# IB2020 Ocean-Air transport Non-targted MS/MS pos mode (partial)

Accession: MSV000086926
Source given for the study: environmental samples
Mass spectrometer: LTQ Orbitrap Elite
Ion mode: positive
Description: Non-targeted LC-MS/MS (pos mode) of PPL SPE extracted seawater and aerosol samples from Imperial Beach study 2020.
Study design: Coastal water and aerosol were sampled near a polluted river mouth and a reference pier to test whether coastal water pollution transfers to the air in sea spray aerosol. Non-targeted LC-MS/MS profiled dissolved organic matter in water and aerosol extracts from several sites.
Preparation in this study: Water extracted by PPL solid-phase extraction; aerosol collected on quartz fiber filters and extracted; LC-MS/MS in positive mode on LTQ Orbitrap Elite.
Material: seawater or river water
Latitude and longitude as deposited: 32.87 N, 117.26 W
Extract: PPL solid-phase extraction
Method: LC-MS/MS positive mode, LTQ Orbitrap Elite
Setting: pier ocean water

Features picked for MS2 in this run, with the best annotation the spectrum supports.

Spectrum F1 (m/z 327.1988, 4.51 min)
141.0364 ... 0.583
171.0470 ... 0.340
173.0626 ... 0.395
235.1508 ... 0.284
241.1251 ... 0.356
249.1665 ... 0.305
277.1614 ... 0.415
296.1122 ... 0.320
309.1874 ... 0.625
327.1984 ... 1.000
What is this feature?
Ion formula C18H31O3S+; adduct and structure open. Estimated probability 0.97.
Annotated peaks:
- 327.1984 C18H31O3S+ (precursor)
- 309.1874 C18H29O2S+
- 277.1614 C17H25OS+
- 249.1665 C16H25S+
- 241.1251 C13H21O2S+
- 235.1508 C15H23S+
- 173.0626 C8H13O2S+
- 171.0470 C8H11O2S+
- 141.0364 C7H9OS+

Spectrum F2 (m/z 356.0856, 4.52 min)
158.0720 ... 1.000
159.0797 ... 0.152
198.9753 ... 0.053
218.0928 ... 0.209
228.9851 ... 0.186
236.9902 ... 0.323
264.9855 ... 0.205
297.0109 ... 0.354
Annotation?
Unknown.

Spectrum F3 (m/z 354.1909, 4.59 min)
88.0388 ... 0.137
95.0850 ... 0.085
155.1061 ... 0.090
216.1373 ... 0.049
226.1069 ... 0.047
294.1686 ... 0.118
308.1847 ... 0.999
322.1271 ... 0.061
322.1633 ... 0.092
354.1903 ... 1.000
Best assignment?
Ion C18H28NO6+, likely [M+H]+ of C18H27NO6; structure open. Likely class: Carboxylic acids and derivatives. Estimated probability 0.94.
Annotated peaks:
- 354.1903 C18H28NO6+ (precursor)
- 322.1633 C17H24NO5+
- 308.1847 C17H26NO4+
- 294.1686 C16H24NO4+
- 226.1069 C11H16NO4+
- 216.1373 C14H18NO+
- 155.1061 C9H15O2+
- 95.0850 C7H11+
- 88.0388 C3H6NO2+

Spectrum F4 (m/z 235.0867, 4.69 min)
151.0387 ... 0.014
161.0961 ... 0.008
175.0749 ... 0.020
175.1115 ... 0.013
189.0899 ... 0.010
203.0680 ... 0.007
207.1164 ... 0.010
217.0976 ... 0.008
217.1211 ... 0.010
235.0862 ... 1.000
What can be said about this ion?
Not annotated.

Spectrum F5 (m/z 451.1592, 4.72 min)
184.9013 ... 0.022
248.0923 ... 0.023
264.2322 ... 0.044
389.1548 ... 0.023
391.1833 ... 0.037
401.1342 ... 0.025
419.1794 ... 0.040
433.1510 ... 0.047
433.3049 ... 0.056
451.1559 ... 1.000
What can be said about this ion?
No annotation.

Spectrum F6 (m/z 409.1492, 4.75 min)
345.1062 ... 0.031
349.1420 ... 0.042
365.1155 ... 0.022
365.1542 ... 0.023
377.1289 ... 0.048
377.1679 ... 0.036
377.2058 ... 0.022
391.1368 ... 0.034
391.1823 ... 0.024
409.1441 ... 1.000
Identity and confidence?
Unknown.

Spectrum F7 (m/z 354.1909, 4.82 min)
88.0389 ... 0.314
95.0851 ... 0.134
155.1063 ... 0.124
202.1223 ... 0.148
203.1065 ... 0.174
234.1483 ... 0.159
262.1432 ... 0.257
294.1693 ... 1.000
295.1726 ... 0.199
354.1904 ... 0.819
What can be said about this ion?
Ion C18H28NO6+, likely [M+H]+ of C18H27NO6; structure open. Estimated probability 0.95.
Structure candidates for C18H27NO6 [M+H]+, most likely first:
- COC(=O)CC1C(C(C)=CC=CC(C)C(=O)OC)CNC1C(=O)OC (in silico) (0.14)
- not listed (0.86)
Annotated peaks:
- 354.1904 C18H28NO6+ (precursor)
- 294.1693 C16H24NO4+
- 262.1432 C15H20NO3+
- 234.1483 C14H20NO2+
- 203.1065 C13H15O2+
- 202.1223 C13H16NO+
- 155.1063 C9H15O2+
- 95.0851 C7H11+
- 88.0389 C3H6NO2+

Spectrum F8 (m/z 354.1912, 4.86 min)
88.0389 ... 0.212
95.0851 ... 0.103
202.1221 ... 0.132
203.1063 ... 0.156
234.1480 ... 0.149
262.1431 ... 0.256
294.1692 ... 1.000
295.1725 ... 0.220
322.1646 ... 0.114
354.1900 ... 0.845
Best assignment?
Ion C18H28NO6+, likely [M+H]+ of C18H27NO6; structure open. Estimated probability 0.94.
Structure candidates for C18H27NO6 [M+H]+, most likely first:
- COC(=O)CC1C(C(C)=CC=CC(C)C(=O)OC)CNC1C(=O)OC (in silico) (0.14)
- not listed (0.86)
Annotated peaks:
- 354.1900 C18H28NO6+ (precursor)
- 322.1646 C17H24NO5+
- 294.1692 C16H24NO4+
- 262.1431 C15H20NO3+
- 234.1480 C14H20NO2+
- 203.1063 C13H15O2+
- 202.1221 C13H16NO+
- 95.0851 C7H11+
- 88.0389 C3H6NO2+

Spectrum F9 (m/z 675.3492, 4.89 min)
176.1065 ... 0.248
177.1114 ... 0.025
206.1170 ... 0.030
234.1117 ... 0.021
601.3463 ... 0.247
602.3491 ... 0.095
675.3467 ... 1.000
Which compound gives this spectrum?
No annotation.

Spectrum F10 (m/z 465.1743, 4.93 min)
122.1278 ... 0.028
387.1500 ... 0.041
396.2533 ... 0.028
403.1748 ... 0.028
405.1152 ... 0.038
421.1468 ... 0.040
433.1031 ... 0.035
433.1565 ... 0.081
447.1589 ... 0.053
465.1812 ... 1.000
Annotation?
Unassigned.

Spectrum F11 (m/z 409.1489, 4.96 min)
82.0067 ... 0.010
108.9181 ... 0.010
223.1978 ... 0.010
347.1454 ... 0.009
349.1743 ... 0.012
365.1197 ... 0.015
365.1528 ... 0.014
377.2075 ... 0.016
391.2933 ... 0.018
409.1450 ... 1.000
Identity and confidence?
Not annotated.

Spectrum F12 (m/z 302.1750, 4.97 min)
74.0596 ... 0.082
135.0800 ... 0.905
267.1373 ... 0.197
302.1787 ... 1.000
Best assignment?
Unassigned.

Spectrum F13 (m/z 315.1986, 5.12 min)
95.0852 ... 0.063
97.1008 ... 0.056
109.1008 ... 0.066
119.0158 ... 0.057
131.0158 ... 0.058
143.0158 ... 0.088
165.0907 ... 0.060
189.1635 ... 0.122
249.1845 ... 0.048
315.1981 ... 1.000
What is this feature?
Precursor ion composition C17H31O3S+; no structure assigned.
Annotated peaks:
- 315.1981 C17H31O3S+ (precursor)
- 249.1845 C16H25O2+
- 189.1635 C14H21+
- 165.0907 C10H13O2+
- 143.0158 C6H7O2S+
- 131.0158 C5H7O2S+
- 119.0158 C4H7O2S+
- 109.1008 C8H13+
- 97.1008 C7H13+
- 95.0852 C7H11+

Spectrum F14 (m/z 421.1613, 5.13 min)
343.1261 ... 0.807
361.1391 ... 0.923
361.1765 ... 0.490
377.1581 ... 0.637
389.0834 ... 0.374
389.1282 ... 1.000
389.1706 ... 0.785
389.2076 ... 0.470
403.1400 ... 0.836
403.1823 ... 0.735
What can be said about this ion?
Unassigned.

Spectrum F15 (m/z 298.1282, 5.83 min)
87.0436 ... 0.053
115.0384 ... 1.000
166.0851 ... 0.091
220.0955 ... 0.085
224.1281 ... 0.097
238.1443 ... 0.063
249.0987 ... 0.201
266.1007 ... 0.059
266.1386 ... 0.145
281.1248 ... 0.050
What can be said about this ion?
Ion formula C14H20NO6+; adduct and structure open. Estimated probability 0.97.
Annotated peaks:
- 266.1007 C13H16NO5+
- 249.0987 C13H15NO4+•
- 224.1281 C12H18NO3+
- 220.0955 C12H14NO3+
- 166.0851 C9H12NO2+
- 115.0384 C5H7O3+
- 87.0436 C4H7O2+

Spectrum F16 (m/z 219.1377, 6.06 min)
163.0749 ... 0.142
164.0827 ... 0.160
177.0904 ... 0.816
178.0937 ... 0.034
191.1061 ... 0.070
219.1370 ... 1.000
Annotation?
Ion formula C14H19O2+; adduct and structure open. Estimated probability 0.99.
Annotated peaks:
- 219.1370 C14H19O2+ (precursor)
- 191.1061 C12H15O2+
- 177.0904 C11H13O2+
- 164.0827 C10H12O2+•
- 163.0749 C10H11O2+

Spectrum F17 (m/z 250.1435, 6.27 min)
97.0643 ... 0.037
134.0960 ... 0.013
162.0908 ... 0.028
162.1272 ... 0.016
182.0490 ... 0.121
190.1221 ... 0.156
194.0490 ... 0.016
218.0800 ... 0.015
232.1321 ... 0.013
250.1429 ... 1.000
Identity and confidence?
Ion formula C14H20NO3+; adduct and structure open. Estimated probability 1.00.
Annotated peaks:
- 250.1429 C14H20NO3+ (precursor)
- 232.1321 C14H18NO2+
- 190.1221 C12H16NO+
- 162.1272 C11H16N+
- 162.0908 C10H12NO+
- 134.0960 C9H12N+
- 97.0643 C6H9O+

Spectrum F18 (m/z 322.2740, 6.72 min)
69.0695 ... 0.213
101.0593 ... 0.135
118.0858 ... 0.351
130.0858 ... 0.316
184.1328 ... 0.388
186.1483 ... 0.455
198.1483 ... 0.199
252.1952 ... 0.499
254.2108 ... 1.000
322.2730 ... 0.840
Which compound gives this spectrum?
Ion formula C20H36NO2+; adduct and structure open. Estimated probability 1.00.
Annotated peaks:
- 322.2730 C20H36NO2+ (precursor)
- 254.2108 C15H28NO2+
- 252.1952 C15H26NO2+
- 198.1483 C11H20NO2+
- 186.1483 C10H20NO2+
- 184.1328 C10H18NO2+
- 130.0858 C6H12NO2+
- 118.0858 C5H12NO2+
- 101.0593 C5H9O2+
- 69.0695 C5H9+

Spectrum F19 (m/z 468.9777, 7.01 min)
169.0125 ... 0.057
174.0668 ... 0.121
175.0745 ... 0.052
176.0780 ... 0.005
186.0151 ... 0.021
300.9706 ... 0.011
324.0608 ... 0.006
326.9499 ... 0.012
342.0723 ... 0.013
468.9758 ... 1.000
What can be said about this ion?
Not annotated.

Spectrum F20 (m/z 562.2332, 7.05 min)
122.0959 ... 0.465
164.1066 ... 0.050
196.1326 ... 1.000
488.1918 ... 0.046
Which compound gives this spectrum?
Not annotated.
